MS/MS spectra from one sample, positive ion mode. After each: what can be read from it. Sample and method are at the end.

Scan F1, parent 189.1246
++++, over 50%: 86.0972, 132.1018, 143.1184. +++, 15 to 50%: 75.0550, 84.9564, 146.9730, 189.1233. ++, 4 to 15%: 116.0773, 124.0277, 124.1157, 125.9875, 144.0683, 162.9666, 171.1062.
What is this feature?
C8H17N2O3+; most likely C8H16N2O3 as [M+H]+. No structure assigned. RT 78 s.
Peak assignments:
  189.1233 = precursor
  143.1184 = C7H15N2O+ (CH2O2 lost)
  132.1018 = C6H14NO2+ (C2H3NO lost)
  86.0972 = C5H12N+ (C3H5NO3 lost)
  75.0550 = C2H7N2O+ (C6H10O2 lost)
Ranked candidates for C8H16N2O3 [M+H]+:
  Gly-Leu, CC(C)CC(NC(=O)CN)C(=O)O 26%
  Gly-Ile, CCC(C)C(NC(=O)CN)C(=O)O 12%
  3-methyl-2-(methylcarbamoylamino)pentanoic acid, CCC(C)C(NC(=O)NC)C(=O)O 4%
  not listed 58%

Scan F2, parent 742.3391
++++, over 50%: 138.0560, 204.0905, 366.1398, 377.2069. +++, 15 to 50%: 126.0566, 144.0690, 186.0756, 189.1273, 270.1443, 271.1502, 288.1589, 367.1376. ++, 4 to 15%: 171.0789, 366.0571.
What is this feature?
Ion C39H45FN7O7+; neutral C39H44FN7O7, RDBE 21; structure open. RT 61 s.
Peak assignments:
  366.1398 = C24H17FN3+
  288.1589 = C10H19FN7O2+
  270.1443 = C10H18N6O3+•
  204.0905 = C6H11FN5O2+
  126.0566 = C3H9FNO3+

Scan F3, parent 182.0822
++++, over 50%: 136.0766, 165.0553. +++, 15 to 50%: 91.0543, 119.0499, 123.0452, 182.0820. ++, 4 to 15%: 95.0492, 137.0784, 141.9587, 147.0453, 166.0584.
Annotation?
The ion is C9H12NO3+. Likely class: Carboxylic acids and derivatives. RT 33 s.
Peak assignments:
  182.0820 = precursor
  165.0553 = C9H9O3+ (NH3 lost)
  147.0453 = C9H7O2+ (H2O + NH3 lost)
  136.0766 = C8H10NO+ (CH2O2 lost)
  123.0452 = C7H7O2+ (C2H5NO lost)
  119.0499 = C8H7O+ (CH5NO2 lost)
  95.0492 = C6H7O+ (C3H5NO2 lost)
  91.0543 = C7H7+ (C2H5NO3 lost)

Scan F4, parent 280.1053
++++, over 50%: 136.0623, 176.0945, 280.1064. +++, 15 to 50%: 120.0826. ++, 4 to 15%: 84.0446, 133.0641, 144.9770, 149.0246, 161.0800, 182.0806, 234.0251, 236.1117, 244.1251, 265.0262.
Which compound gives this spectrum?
The ion is C11H14N5O4+. RT 49 s.
Peak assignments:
  280.1064 = precursor
  182.0806 = C7H10N4O2+•
  149.0246 = C8H5O3+ (C3H9N5O lost)
  136.0623 = C5H6N5+ (C6H8O4 lost)
  133.0641 = C7H7N3+•
  84.0446 = C4H6NO+ (C7H8N4O3 lost)
Ranked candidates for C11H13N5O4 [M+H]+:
  decoyinine, C=C1OC(CO)(n2cnc3c(N)ncnc32)C(O)C1O 26%
  not listed 74%

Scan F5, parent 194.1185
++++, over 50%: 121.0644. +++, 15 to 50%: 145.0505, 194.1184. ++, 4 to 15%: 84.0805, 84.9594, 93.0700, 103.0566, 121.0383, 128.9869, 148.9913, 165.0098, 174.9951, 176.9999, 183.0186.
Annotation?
The ion is C11H16NO2+. RT 48 s.
Peak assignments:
  194.1184 = precursor
  121.0644 = C8H9O+ (C3H7NO lost)
  93.0700 = C7H9+ (C4H7NO2 lost)
  84.0805 = C5H10N+ (C6H6O2 lost)

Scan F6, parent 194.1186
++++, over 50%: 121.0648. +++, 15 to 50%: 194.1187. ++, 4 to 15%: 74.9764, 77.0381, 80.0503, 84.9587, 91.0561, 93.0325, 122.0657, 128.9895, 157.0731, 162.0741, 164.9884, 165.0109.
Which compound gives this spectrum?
The ion is C11H16NO2+. RT 45 s.
Peak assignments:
  194.1187 = precursor
  121.0648 = C8H9O+ (C3H7NO lost)
  80.0503 = C5H6N+ (C6H10O2 lost)
  77.0381 = C6H5+ (C5H11NO2 lost)

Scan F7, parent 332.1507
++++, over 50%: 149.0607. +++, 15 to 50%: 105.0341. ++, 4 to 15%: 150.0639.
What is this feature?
C18H18O5, seen as [M+NH4]+; assigned to Diethylene glycol dibenzoate, O=C(OCCOCCOC(=O)c1ccccc1)c1ccccc1. Likely class: Benzene and substituted derivatives. RT 42 s.
Peak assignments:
  149.0607 = C9H9O2+ (C9H13NO3 lost)
  105.0341 = C7H5O+ benzoyl
Ranked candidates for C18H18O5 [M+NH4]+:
  Diethylene glycol dibenzoate, O=C(OCCOCCOC(=O)c1ccccc1)c1ccccc1 97%
  not listed 3%

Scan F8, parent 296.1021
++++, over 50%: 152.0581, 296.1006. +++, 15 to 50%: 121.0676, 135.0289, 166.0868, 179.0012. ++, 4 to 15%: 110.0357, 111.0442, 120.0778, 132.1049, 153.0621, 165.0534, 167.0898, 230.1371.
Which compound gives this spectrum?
Unknown. RT 64 s.

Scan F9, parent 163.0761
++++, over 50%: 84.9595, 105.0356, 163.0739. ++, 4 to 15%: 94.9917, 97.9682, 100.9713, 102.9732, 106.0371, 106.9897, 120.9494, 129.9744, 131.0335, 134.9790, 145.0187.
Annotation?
No confident match or formula. RT 88 s.

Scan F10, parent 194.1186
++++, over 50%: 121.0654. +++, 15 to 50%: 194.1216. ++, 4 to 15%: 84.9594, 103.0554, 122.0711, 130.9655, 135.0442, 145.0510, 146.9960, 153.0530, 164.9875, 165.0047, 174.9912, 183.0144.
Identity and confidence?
The ion is C11H16NO2+. RT 47 s.
Peak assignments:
  135.0442 = C8H7O2+ (C3H9N lost)
  121.0654 = C8H9O+ (C3H7NO lost)
  103.0554 = C8H7+ (C3H9NO2 lost)

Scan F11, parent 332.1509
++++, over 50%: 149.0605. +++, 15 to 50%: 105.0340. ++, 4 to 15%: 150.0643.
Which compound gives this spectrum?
C18H18O5, seen as [M+NH4]+; assigned to Diethylene glycol dibenzoate, O=C(OCCOCCOC(=O)c1ccccc1)c1ccccc1. RT 42 s.
Peak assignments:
  149.0605 = C9H9O2+ (C9H13NO3 lost)
  105.0340 = C7H5O+ benzoyl
Ranked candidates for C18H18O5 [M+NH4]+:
  Diethylene glycol dibenzoate, O=C(OCCOCCOC(=O)c1ccccc1)c1ccccc1 97%
  not listed 3%

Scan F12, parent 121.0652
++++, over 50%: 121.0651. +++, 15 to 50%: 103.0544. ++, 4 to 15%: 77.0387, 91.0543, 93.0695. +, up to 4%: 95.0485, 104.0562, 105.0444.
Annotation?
The ion is C8H9O+. RT 33 s.
Peak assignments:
  121.0651 = precursor
  103.0544 = C8H7+ (H2O lost)
  95.0485 = C6H7O+ (C2H2 lost)
  93.0695 = C7H9+ (CO lost)
  91.0543 = C7H7+ (CH2O lost)
  77.0387 = C6H5+ (C2H4O lost)

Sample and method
Organism: Homo sapiens
Acquired on: maXis
Treatment: antibiotic use: <6 months
Cesarean delivery: No
Clinical group: rotavirus vaccine non-responder
Extract: 90% ethanol
Material: stool
Title: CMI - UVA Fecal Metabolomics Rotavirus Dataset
